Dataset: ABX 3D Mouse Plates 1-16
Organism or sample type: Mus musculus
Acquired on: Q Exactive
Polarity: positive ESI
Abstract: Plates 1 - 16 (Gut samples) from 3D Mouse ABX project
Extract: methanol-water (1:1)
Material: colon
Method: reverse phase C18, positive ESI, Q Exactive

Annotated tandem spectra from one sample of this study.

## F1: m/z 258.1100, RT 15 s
strong (>30%): 104.1070 [C5H14NO+]
medium (5-30%): 258.1100 [C8H21NO6P+ precursor] 124.9999 [C2H6O4P+] 184.0734 [C5H15NO4P+] 86.0965 [C5H12N+]
weak (<5%): 60.0812 [C3H10N+] 105.1103
Interpretation: [M]+, C8H21NO6P, C[N+](C)(C)CCOP(=O)(O)OCC(O)CO, Glycero-3-phosphocholine [level 2]. Class: Lipids and lipid-like molecules > Glycerophospholipids.

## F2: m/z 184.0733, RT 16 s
strong (>30%): 184.0733 [C5H15NO4P+ precursor] 86.0965 [C5H12N+] 124.9998 [C2H6O4P+]
medium (5-30%): 60.0812 [C3H10N+]
weak (<5%): 98.9841 [H4O4P+] 71.0732 104.1070
Interpretation: Composition C5H15NO4P+; not identified further.
Chance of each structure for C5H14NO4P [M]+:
48% Phosphocholine, C[N+](C)(C)CCOP(=O)([O-])O
52% other

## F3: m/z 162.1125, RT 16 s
strong (>30%): 162.1123 [C7H16NO3+ precursor] 103.0388 [C4H7O3+]
medium (5-30%): 60.0811 [C3H10N+] 102.0912 [C5H12NO+] 85.0284 [C4H5O2+]
weak (<5%): 156.9747 104.0421
Interpretation: Composition C7H16NO3+; not identified further.

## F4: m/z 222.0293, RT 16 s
strong (>30%): 162.9559 [C2H5KO4P+] 86.0966 [C5H12N+] 222.0300 [C5H14KNO4P+ precursor]
medium (5-30%): 104.1071 [C5H14NO+ choline] 197.9519
weak (<5%): 198.9848 71.0733 134.0271 215.9627 87.0999 184.0129 105.1104
Interpretation: [M+K]+ of C5H14NO4P: Phosphocholine, C[N+](C)(C)CCOP(=O)([O-])O.
Chance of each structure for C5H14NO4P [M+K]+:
91% Phosphocholine, C[N+](C)(C)CCOP(=O)([O-])O
9% other

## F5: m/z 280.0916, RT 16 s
strong (>30%): 221.0189 [C5H11NaO6P+ (*CCOP(=O)([O-])OCC(O)CO)] 104.1070 [C5H14NO+ choline] 280.0920 [C8H20NNaO6P+ precursor]
medium (5-30%): 86.0966 [C5H12N+]
weak (<5%): 222.0226
Interpretation: [M+Na]+ of C8H20NO6P: Glycero-3-phosphocholine, C[N+](C)(C)CCOP(=O)([O-])OCC(O)CO. Class: Glycerophospholipids.
Chance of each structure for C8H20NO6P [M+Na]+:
98% Glycero-3-phosphocholine, C[N+](C)(C)CCOP(=O)([O-])OCC(O)CO
2% other

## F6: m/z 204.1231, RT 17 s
strong (>30%): 85.0285 [C4H5O2+]
medium (5-30%): 204.1233 [C9H18NO4+ precursor] 60.0812 [C3H10N+] 145.0496 [C6H9O4+]
weak (<5%): 144.1020
Interpretation: Composition C9H18NO4+; not identified further. Class: Carboxylic acids and derivatives.

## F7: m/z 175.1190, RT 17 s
strong (>30%): 70.0654 [C4H8N+] 175.1190 [C6H15N4O2+ precursor] 60.0561 116.0706 [C5H10NO2+ (*CCCC(N)C(=O)O)]
medium (5-30%): 130.0975 [C5H12N3O+] 158.0925 [C6H12N3O2+] 112.0869 [C5H10N3+] 72.0810 [C4H10N+]
weak (<5%): 157.1085 [C6H13N4O+] 115.0866 [C5H11N2O+] 71.0687 117.0739
Interpretation: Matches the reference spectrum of Arginine. Formula C6H14N4O2, ion [M+H]+, structure N=C(N)NCCCC(N)C(=O)O. (Carboxylic acids and derivatives)

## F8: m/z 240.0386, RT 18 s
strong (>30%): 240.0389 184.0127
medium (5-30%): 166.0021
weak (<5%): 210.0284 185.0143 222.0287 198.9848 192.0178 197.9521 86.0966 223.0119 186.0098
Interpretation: No confident match or formula.

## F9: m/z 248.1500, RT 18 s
strong (>30%): 85.0286 [C4H5O2+] 248.1494 [C11H22NO5+ precursor]
medium (5-30%): 103.0390 [C4H7O3+] 189.0759 [C8H13O5+] 60.0813 [C3H10N+] 87.0442
weak (<5%): 145.0499 144.1018 [C7H14NO2+] 172.9524 84.0808 150.0552 221.0510
Interpretation: [M+H]+ of CAR 4:0;O, C11H21NO5; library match, given at the level the spectrum supports. Compound class: acylcarnitine.

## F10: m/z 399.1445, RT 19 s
strong (>30%): 250.0937 [C10H12N5O3+ (*CC1OC(n2cnc3c(N)ncnc32)C(O)C1O)] 136.0620 [C5H6N5+ protonated adenine] 97.0286 [C5H5O2+] 102.0550 [C4H8NO2+]
medium (5-30%): 301.0163 298.0971 [C11H16N5O3S+] 251.0974 198.9857 74.0603 292.0185
weak (<5%): 56.0500 145.0325 61.0110 291.0169
Interpretation: S-adenosyl-L-methionine, C15H22N6O5S, [M+H]+, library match (level 2). SMILES C[S+](CCC(N)C(=O)[O-])CC1OC(n2cnc3c(N)ncnc32)C(O)C1O. (5-deoxyribonucleosides)

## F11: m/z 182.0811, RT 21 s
strong (>30%): 136.0758 [C8H10NO+] 123.0441 [C7H7O2+] 165.0548 [C9H9O3+]
medium (5-30%): 119.0493 [C8H7O+] 147.0442 [C9H7O2+] 91.0543 [C7H7+]
weak (<5%): 137.0793 182.0814 [C9H12NO3+ precursor] 95.0492 [C6H7O+]
Interpretation: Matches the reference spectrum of Tyrosine. Formula C9H11NO3, ion [M+H]+, structure NC(Cc1ccc(O)cc1)C(=O)O. Class: Organic acids and derivatives / Carboxylic acids and derivatives.

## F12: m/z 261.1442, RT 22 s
strong (>30%): 85.0286 [C4H5O2+] 86.0966 [C5H12N+] 261.1449 [C11H21N2O5+ precursor] 147.0765 [C5H11N2O3+]
medium (5-30%): 84.0810 [C5H10N+] 130.0499 [C5H8NO3+] 215.1396 [C10H19N2O3+] 145.0495 [C6H9O4+] 229.0317 98.9843 60.0812 [C3H10N+] 148.0611 [C5H10NO4+] 109.0287 [C6H5O2+] 84.0446 [C4H6NO+]
Interpretation: C11H21N2O5+; most likely C11H20N2O5 as [M+H]+. No structure assigned. Class: Carboxylic acids and derivatives.

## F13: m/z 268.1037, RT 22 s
strong (>30%): 136.0619 [C5H6N5+ protonated adenine]
medium (5-30%): 137.0459 [C5H5N4O+] 268.1038 [C10H14N5O4+ precursor]
weak (<5%): 110.0714 137.0660
Interpretation: [M+H]+ of C10H13N5O4: Adenosine, Nc1ncnc2c1ncn2C1OC(CO)C(O)C1O. Class: Purine nucleosides.
Chance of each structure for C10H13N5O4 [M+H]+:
92% Adenosine, Nc1ncnc2c1ncn2C1OC(CO)C(O)C1O
8% other

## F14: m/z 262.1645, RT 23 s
strong (>30%): 85.0286 [C4H5O2+] 262.1653 [C12H24NO5+ precursor]
medium (5-30%): 145.0497 [C6H9O4+] 86.0966 [C5H12N+] 60.0813 [C3H10N+]
weak (<5%): 185.0809 59.0495 84.0809 148.0606 101.0598 144.1022 70.0655 86.0321 146.9967
Interpretation: [M+H]+ of CAR 5:0;O, C12H23NO5 (rule-based lipid annotation).

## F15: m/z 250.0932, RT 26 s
strong (>30%): 136.0620 [C5H6N5+]
medium (5-30%): 250.0938 [C10H12N5O3+ precursor]
weak (<5%): 188.9246 137.0650
Interpretation: Composition C10H12N5O3+; not identified further.
Chance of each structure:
30% Adenosine, Nc1ncnc2c1ncn2C1OC(CO)C(O)C1O as [M+H-H2O]+
7% Nc1ncnc2c1ncn2C1OC(CO)=CC1O as [M+H]+
5% 5-(6-aminopurin-9-yl)-3-hydroxyoxolane-2-carbaldehyde, Nc1ncnc2c1ncn2C1CC(O)C(C=O)O1 as [M+H]+
58% other

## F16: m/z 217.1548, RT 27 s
strong (>30%): 72.0811 [C4H10N+] 85.0286 [C4H5O2+]
medium (5-30%): 159.0654 84.0809 [C5H10N+]
weak (<5%): 60.0812 [C3H10N+] 112.1117 55.0547 217.1561 [C10H21N2O3+ precursor] 118.0867 180.8867
Interpretation: C10H21N2O3+; most likely C10H20N2O3 as [M+H]+. No structure assigned. Class: Carboxylic acids and derivatives.
Chance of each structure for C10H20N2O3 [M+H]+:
21% Valylvaline, CC(C)C(N)C(=O)NC(C(=O)O)C(C)C
3% 2-(2-aminopentanoylamino)-3-methylbutanoic acid, CCCC(N)C(=O)NC(C(=O)O)C(C)C
76% other

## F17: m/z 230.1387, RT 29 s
strong (>30%): 85.0286 [C4H5O2+] 84.0810 [C5H10N+]
medium (5-30%): 230.1391 [C11H20NO4+ precursor] 171.0652 [C8H11O4+] 112.1123 [C7H14N+] 129.1387 60.0812 [C3H10N+] 98.0964 [C6H12N+] 192.9108 69.0339 [C4H5O+]
weak (<5%): 84.9598 127.0324 210.9211 127.1231
Interpretation: Fragments are those of a acylcarnitine. Mass fits CAR 4:1, C11H19NO4, as [M+H]+.

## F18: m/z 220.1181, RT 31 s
strong (>30%): 90.0550 [C3H8NO2+]
medium (5-30%): 202.1073 [C9H16NO4+] 220.1180 [C9H18NO5+ precursor] 184.0969 [C9H14NO3+] 116.0342 [C4H6NO3+ (*C(=O)NCCC(=O)O)] 124.0757 [C7H10NO+] 60.0449 132.1019 86.0965 [C5H12N+] 85.0649 [C5H9O+] 72.0446 [C3H6NO+] 142.0862 [C7H12NO2+] 103.0754 [C5H11O2+ (*C(O)C(C)(C)CO)] 98.0236 [C4H4NO2+]
Interpretation: Putatively pantothenic acid (C9H17NO5, [M+H]+): CC(C)(CO)C(O)C(=O)NCCC(=O)O. Belongs to Organooxygen compounds.

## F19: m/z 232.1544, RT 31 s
strong (>30%): 85.0286 [C4H5O2+] 232.1546 [C11H22NO4+ precursor]
medium (5-30%): 173.0809 [C8H13O4+] 60.0813 [C3H10N+]
weak (<5%): 74.0603 86.0318 144.1022 [C7H14NO2+]
Interpretation: CAR 4:0, C11H21NO4, [M+H]+ (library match). Compound class: acylcarnitine.

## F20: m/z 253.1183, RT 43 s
strong (>30%): 166.0863 [C9H12NO2+] 120.0809 [C8H10N+] 60.0448 [C2H6NO+]
medium (5-30%): 207.1129 [C11H15N2O2+] 172.9528 253.1191 [C12H17N2O4+ precursor]
weak (<5%): 87.0556 [C3H7N2O+] 162.0914 [C10H12NO+] 110.0716 74.0143
Interpretation: Tentative: Ser-phe (C12H16N2O4, [M+H]+), NC(CO)C(=O)NC(Cc1ccccc1)C(=O)O, or a close isomer. Compound class: Organic acids and derivatives > Carboxylic acids and derivatives.

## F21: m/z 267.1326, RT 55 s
strong (>30%): 74.0604 [C3H8NO+] 120.0808 [C8H10N+ phenylalanine immonium] 166.0863 [C9H12NO2+ (*NC(Cc1ccccc1)C(=O)O)]
medium (5-30%): 265.1265 236.1014 56.0499 [C3H6N+]
weak (<5%): 221.1291 [C12H17N2O2+] 69.9764
Interpretation: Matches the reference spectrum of H-Thr-Phe-OH. Formula C13H18N2O4, ion [M+H]+, structure C(C)(O)C(N)C(=O)NC(Cc1ccccc1)C(=O)O. Belongs to Organic acids and derivatives / Carboxylic acids and derivatives.

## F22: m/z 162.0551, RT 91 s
strong (>30%): 162.0551 [C9H8NO2+ precursor]
medium (5-30%): 105.0336 [C7H5O+] 134.0601 [C8H8NO+] 144.0444 [C9H6NO+] 139.9821 116.0495 [C8H6N+]
weak (<5%): 116.9663 84.9600 80.9452
Interpretation: C9H8NO2+; most likely C9H7NO2 as [M+H]+. No structure assigned.

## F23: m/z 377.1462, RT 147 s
strong (>30%): 243.0879 [C12H11N4O2+ (*n1c2nc(=O)nc(O)c-2nc2cc(C)c(C)cc21)] 377.1463 [C17H21N4O6+ precursor]
medium (5-30%): 69.0339 [C4H5O+] 99.0442 [C5H7O2+] 172.0869 [C10H10N3+] 57.0340 [C3H5O+] 244.0915
weak (<5%): 216.0772 [C11H10N3O2+] 71.0495 [C4H7O+] 81.0337 [C5H5O+] 359.1349 [C17H19N4O5+] 61.0289 [C2H5O2+] 75.0443 [C3H7O2+] 71.0131 [C3H3O2+]
Interpretation: Riboflavin, C17H20N4O6, [M+H]+, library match (level 2). SMILES C(O)(Cn1c2nc(=O)nc(O)c-2nc2cc(C)c(C)cc21)C(O)C(O)CO. (Organoheterocyclic compounds > Pteridines and derivatives)

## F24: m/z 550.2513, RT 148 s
strong (>30%): 120.0809 [C8H10N+]
medium (5-30%): 116.0709 [C5H10NO2+] 70.0655 [C4H8N+] 187.0723 [C7H11N2O4+] 334.1394 [C16H20N3O5+] 352.1378
weak (<5%): 55.0507
Interpretation: C25H36N5O9+; most likely C25H35N5O9 as [M+H]+. No structure assigned. Class: Polypeptides.

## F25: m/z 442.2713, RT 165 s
strong (>30%): 206.1180 [C12H16NO2+] 442.2696 [C25H36N3O4+ precursor] 72.0811 [C4H10N+]
medium (5-30%): 107.0494 [C7H7O+] 276.2059 70.0655 [C4H8N+] 277.1902 [C16H25N2O2+] 220.1338 [C13H18NO2+] 205.1339 [C12H17N2O+] 149.0595 [C9H9O2+] 86.0968 [C5H12N+]
weak (<5%): 259.9679 276.7614 292.0538
Interpretation: C25H36N3O4+; most likely C25H35N3O4 as [M+H]+. No structure assigned. Class: Phenols.
Chance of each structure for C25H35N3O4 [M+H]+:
17% NCCCCN(CCCNC(=O)CCc1ccc(O)cc1)C(=O)CCc1ccc(O)cc1 (in silico)
3% O=C(CCc1ccc(O)cc1)NCCCCNCCCNC(=O)CCc1ccc(O)cc1 (in silico)
80% other

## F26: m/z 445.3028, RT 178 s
strong (>30%): 86.0965 [C5H12N+] 233.1498 [C10H21N2O4+] 185.1648 [C10H21N2O+] 72.0810 [C4H10N+] 74.0603 [C3H8NO+] 213.1601 [C11H21N2O2+]
medium (5-30%): 70.0654 [C4H8N+] 314.2086 [C15H28N3O4+] 132.1022 [C6H14NO2+] 187.1438 [C9H19N2O2+] 215.1389 [C10H19N2O3+] 243.1345 [C11H19N2O4+] 110.0712 [C5H8N3+] 129.1024 [C6H13N2O+]
Interpretation: C21H41N4O6+; most likely C21H40N4O6 as [M+H]+. No structure assigned.

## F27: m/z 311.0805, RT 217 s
strong (>30%): 311.0806 [C12H15N4O4S+ precursor] 156.0769 [C6H10N3O2+] 156.0115 [C6H6NO2S+] 108.0444 [C6H6NO+]
medium (5-30%): 92.0495 [C6H6N+] 245.1033 [C12H13N4O2+] 218.0232 [C6H8N3O4S+] 236.0337 155.0690
weak (<5%): 154.0612 [C6H8N3O2+] 173.0586 230.0795 110.0601 [C6H8NO+] 157.0808
Interpretation: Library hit: Sulfadimethoxine; C12H14N4O4S; [M+H]+; COc1cc(NS(=O)(=O)c2ccc(N)cc2)nc(OC)n1. Could also be Sulfadoxine (COc1ncnc(NS(=O)(=O)c2ccc(N)cc2)c1OC). (Benzenoids / Benzene and substituted derivatives)

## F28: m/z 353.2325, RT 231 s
strong (>30%): 101.0598 [C5H9O2+] 111.0442 [C6H7O2+] 129.0548 [C6H9O3+] 55.0547 [C4H7+]
medium (5-30%): 119.0857 [C9H11+] 93.0699 [C7H9+] 83.0496 [C5H7O+] 181.0863 [C10H13O3+] 189.1638 [C14H21+] 317.2115 [C20H29O3+] 147.0652 [C6H11O4+] 71.0858 [C5H11+] 91.0542 [C7H7+] 157.1016 [C12H13+]
Interpretation: Composition C20H33O5+; not identified further.

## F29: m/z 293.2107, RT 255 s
strong (>30%): 293.2108 [C18H29O3+ precursor] 81.0701 [C6H9+] 95.0856 [C7H11+] 67.0546 [C5H7+] 275.2014 [C18H27O2+] 109.1015 [C8H13+] 93.0702 [C7H9+] 121.1011 [C9H13+]
medium (5-30%): 119.0857 [C9H11+] 167.1072 [C10H15O2+] 153.0912 [C9H13O2+] 79.0546 [C6H7+] 83.0859 [C6H11+] 55.0548 [C4H7+]
Interpretation: Composition C18H29O3+; not identified further. Class: Fatty Acyls.

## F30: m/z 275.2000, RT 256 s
strong (>30%): 275.2005 [C18H27O2+ precursor] 133.1014 [C10H13+]
medium (5-30%): 91.0543 [C7H7+] 81.0701 [C6H9+] 119.0860 [C9H11+] 105.0700 [C8H9+] 95.0853 [C7H11+] 107.0854 [C8H11+] 147.1165 [C11H15+] 135.0807 [C9H11O+] 79.0546 [C6H7+] 257.1900 [C18H25O+] 149.0960 [C10H13O+] 131.0857 [C10H11+]
Interpretation: Composition C18H27O2+; not identified further. Class: Fatty Acyls. Co-elutes with F29, which gives this ion as a fragment: possibly formed in the source.

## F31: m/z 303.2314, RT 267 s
strong (>30%): 303.2320 [C20H31O2+ precursor]
medium (5-30%): 133.1016 [C10H13+] 105.0700 [C8H9+] 119.0857 [C9H11+] 145.1019 [C11H13+] 147.1170 [C11H15+] 187.1488 [C14H19+] 95.0857 [C7H11+] 81.0700 [C6H9+] 67.0546 [C5H7+] 131.0855 [C10H11+] 166.1185 281.1447 93.0702 [C7H9+]
Interpretation: Composition C20H31O2+; not identified further.

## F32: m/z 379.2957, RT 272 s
strong (>30%): 361.2858 [C22H37N2O2+] 72.0811 [C4H10N+] 344.2589 [C22H34NO2+]
medium (5-30%): 379.2962 [C22H39N2O3+ precursor] 245.1898 [C17H25O+] 147.0807 [C10H11O+] 362.2884 67.0546 [C5H7+] 175.0758 [C11H11O2+] 290.2114 [C18H28NO2+] 81.0701 [C6H9+] 163.0759 [C10H11O2+] 273.1849 151.0754 [C9H11O2+]
Interpretation: C22H39N2O3+; most likely C22H38N2O3 as [M+H]+. No structure assigned.

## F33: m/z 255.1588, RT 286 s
strong (>30%): 195.1381 [C12H19O2+]
medium (5-30%): 109.1013 [C8H13+] 139.0756 [C8H11O2+] 149.1324 [C11H17+] 151.1479 [C11H19+] 57.0704 [C4H9+] 167.1432 [C11H19O+] 137.0964 [C9H13O+] 191.1425 [C13H19O+] 95.0858 [C7H11+] 135.0806 [C9H11O+] 232.9281
weak (<5%): 84.9596 255.1587 [C14H23O4+ precursor]
Interpretation: C14H23O4+; most likely C14H22O4 as [M+H]+. No structure assigned.
